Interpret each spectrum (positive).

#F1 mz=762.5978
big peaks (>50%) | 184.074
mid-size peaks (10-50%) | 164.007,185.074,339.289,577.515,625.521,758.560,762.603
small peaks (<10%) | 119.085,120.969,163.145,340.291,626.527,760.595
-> Fragments are those of a phosphatidylcholine. Mass fits PC 34:0, C42H84NO8P, as [M+H]+. RT = 13.9 min.
Assigned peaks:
119.085 C9H11+
120.969 C2H2O4P+
339.289 C21H39O3+
577.515 C37H69O4+
762.603 precursor

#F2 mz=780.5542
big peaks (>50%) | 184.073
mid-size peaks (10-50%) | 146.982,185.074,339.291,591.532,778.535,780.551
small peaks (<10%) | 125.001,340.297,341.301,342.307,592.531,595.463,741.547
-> C44H79NO8P+; most likely C44H78NO8P as [M+H]+. No structure assigned. Likely class: Glycerophospholipids. Confidence 0.92. RT = 13.9 min.
Assigned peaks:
339.291 C21H39O3+
592.531 C37H70NO4+
741.547 C42H78O8P+ (loss of C2HN)
780.551 precursor

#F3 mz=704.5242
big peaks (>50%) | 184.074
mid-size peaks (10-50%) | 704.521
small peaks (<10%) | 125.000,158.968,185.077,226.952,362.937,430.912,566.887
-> phosphatidylcholine; PC 30:1; C38H74NO8P; [M+H]+. Only the total of carbons and double bonds is known. RT = 14.0 min.
Assigned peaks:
158.968 CH4O7P+
704.521 precursor

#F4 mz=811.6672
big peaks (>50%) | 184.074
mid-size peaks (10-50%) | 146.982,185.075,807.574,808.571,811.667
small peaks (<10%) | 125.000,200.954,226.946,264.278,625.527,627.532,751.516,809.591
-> Lipid SM 42:3;O2 (C47H91N2O6P, [M+H]+); chains and positions are not fixed. Confidence 1.00. RT = 14.0 min

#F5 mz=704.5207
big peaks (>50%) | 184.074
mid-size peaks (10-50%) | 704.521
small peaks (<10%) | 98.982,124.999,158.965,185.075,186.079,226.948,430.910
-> [M+H]+ of PC 30:1, C38H74NO8P (rule-based lipid annotation). RT = 14.1 min

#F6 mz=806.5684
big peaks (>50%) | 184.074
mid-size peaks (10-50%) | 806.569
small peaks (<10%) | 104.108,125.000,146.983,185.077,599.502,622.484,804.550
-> C46H81NO8P+; most likely C46H80NO8P as [M+H]+. No structure assigned. Confidence 0.93. RT = 14.1 min

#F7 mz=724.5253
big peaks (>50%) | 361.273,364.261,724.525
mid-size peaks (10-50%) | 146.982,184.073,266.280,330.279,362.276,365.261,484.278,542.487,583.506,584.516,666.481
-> The ion is C41H75NO7P+. Likely class: Glycerophospholipids. Confidence 0.99. RT = 14.1 min.
Assigned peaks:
330.279 C22H36NO+
361.273 C23H37O3+
583.506 C39H67O3+
584.516 C35H71NO3P+
666.481 C38H69NO6P+ (loss of C3H6O)
724.525 precursor

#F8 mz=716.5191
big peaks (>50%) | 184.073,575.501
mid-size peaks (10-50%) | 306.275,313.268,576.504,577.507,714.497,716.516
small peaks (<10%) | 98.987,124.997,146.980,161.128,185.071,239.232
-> The ion is C39H75NO8P+. Likely class: Glycerophospholipids. Confidence 1.00. RT = 14.2 min.
Assigned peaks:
575.501 C37H67O4+
716.516 precursor

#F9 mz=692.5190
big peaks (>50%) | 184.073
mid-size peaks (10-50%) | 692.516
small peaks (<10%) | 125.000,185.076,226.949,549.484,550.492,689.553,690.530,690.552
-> phosphatidylcholine; PC 29:0; C37H74NO8P; [M+H]+. Only the total of carbons and double bonds is known. RT = 14.2 min.
Assigned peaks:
550.492 C31H69NO4P+
692.516 precursor

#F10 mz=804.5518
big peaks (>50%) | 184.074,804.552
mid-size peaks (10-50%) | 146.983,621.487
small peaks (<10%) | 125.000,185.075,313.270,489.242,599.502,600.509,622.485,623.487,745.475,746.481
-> The ion is C44H80NNaO8P+. Likely class: Glycerophospholipids. Confidence 0.98. RT = 14.2 min

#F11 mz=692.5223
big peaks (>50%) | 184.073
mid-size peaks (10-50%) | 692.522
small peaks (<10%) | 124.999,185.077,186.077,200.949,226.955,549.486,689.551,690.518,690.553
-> [M+H]+ of PC 29:0, C37H74NO8P (rule-based lipid annotation). RT = 14.2 min

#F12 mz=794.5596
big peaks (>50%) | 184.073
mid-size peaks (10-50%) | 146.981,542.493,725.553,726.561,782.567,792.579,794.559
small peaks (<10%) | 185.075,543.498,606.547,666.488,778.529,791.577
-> Unassigned. RT = 14.2 min

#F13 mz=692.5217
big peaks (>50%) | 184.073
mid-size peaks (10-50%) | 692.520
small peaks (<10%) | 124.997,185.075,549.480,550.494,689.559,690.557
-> [M+H]+ of PC 29:0, C37H74NO8P (rule-based lipid annotation). Sum composition; the individual chains are not resolved. RT = 14.3 min

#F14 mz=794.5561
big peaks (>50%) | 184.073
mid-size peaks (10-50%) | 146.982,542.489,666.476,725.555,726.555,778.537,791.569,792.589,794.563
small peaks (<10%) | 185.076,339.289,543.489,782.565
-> No annotation. RT = 14.3 min

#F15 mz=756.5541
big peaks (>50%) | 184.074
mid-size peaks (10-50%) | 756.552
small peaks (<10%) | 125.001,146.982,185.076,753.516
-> Lipid: PC 34:3 (C42H78NO8P, [M+H]+). RT = 14.3 min

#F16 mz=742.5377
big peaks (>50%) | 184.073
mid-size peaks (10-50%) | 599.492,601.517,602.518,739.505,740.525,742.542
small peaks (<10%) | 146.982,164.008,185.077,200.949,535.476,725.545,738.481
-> The ion is C41H77NO8P+. Likely class: Glycerophospholipids. Confidence 0.99. RT = 14.3 min.
Assigned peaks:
535.476 C34H63O4+
601.517 C39H69O4+
602.518 C38H68NO4+
742.542 precursor

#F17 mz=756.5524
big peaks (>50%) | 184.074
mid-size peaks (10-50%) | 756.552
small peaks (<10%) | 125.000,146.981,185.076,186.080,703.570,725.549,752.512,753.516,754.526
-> C42H79NO8P+; most likely C42H78NO8P as [M+H]+. No structure assigned. Likely class: Glycerophospholipids. Confidence 0.98. RT = 14.3 min

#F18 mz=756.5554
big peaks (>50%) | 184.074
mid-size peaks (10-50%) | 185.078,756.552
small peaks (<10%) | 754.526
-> C42H79NO8P+; most likely C42H78NO8P as [M+H]+. No structure assigned. Likely class: Glycerophospholipids. Confidence 0.98. RT = 15.1 min

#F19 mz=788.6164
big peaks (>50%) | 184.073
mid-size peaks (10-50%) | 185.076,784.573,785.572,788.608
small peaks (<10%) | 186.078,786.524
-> PC 36:1, C44H86NO8P, [M+H]+; phosphatidylcholine by its class-specific fragments. Sum composition; the individual chains are not resolved. RT = 15.2 min

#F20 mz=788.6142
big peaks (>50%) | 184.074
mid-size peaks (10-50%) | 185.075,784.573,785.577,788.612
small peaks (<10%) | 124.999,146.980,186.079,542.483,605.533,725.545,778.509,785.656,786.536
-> C44H87NO8P+; most likely C44H86NO8P as [M+H]+. No structure assigned. Likely class: Glycerophospholipids. Confidence 0.92. RT = 15.2 min

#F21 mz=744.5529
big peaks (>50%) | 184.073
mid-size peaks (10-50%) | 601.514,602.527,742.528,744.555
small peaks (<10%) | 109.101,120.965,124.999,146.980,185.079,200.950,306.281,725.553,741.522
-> C41H79NO8P+; most likely C41H78NO8P as [M+H]+. No structure assigned. Likely class: Glycerophospholipids. Confidence 0.97. RT = 15.3 min.
Assigned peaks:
109.101 C8H13+
306.281 C20H36NO+
602.527 C35H73NO4P+
744.555 precursor

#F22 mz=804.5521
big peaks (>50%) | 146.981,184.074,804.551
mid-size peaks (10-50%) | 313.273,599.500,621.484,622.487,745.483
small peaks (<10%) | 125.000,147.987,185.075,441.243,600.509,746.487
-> The ion is C44H80NNaO8P+. Confidence 0.98. RT = 15.3 min.
Assigned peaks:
313.273 C19H37O3+
745.483 C41H71NaO8P+ (loss of C3H9N)

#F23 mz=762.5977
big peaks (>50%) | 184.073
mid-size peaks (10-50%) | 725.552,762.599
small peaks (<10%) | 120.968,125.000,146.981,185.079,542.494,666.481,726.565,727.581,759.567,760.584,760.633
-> Lipid PC 34:0 (C42H84NO8P, [M+H]+); chains and positions are not fixed. Confidence 0.92. RT = 15.4 min.
Assigned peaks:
120.968 C2H2O4P+
762.599 precursor

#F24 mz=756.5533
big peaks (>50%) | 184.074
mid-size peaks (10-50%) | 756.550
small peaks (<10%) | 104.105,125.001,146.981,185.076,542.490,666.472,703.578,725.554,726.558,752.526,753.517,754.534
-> Level 3: PC 34:3 | C42H78NO8P | [M+H]+. RT = 15.4 min

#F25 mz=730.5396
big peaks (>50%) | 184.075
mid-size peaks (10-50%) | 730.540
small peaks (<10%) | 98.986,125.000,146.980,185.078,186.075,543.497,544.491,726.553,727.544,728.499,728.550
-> C40H77NO8P+; most likely C40H76NO8P as [M+H]+. No structure assigned. Likely class: Glycerophospholipids. Confidence 0.94. RT = 15.5 min

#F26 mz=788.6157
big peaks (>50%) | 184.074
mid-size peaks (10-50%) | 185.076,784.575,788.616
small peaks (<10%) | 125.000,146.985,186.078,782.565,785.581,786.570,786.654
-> [M+H]+ of PC 36:1, C44H86NO8P (rule-based lipid annotation). Only the total of carbons and double bonds is known. RT = 15.5 min

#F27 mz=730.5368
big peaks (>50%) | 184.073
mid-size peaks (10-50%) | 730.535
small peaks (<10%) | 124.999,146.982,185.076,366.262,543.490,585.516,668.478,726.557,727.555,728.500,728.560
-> C40H77NO8P+; most likely C40H76NO8P as [M+H]+. No structure assigned. Likely class: Glycerophospholipids. Confidence 0.93. RT = 15.5 min

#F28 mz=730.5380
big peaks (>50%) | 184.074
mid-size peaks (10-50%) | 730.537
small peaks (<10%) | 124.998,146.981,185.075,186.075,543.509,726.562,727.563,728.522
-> Level 3: PC 32:2 | C40H76NO8P | [M+H]+. Sum composition; the individual chains are not resolved. RT = 15.5 min

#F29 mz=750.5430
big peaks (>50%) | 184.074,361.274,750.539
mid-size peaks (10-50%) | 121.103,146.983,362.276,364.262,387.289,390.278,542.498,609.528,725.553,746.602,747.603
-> The ion is C43H77NO7P+. Likely class: Glycerophospholipids. Confidence 1.00. RT = 15.6 min.
Assigned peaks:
361.274 C23H37O3+
387.289 C25H39O3+
609.528 C41H69O3+
750.539 precursor

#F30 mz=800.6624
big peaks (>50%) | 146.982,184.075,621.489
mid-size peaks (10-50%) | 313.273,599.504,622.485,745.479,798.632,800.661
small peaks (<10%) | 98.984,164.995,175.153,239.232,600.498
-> Lipid PC O-38:2 (C46H90NO7P, [M+H]+); chains and positions are not fixed. Confidence 0.92. RT = 15.6 min.
Assigned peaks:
98.984 H4O4P+
164.995 C4H6O5P+
313.273 C19H37O3+
621.489 C34H70O7P+
622.485 C33H69NO7P+
800.661 precursor

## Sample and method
Organism or sample type: Homo sapiens
Acquired on: maXis
Clinical group: cystic fibrosis
Extract: ethyl acetate:methanol:water 2:2:1
Material: lung tissue
Title: Cystic Fibrosis Human lung tissue
Keywords: cystic fibrosis, human tissue, lung
MassIVE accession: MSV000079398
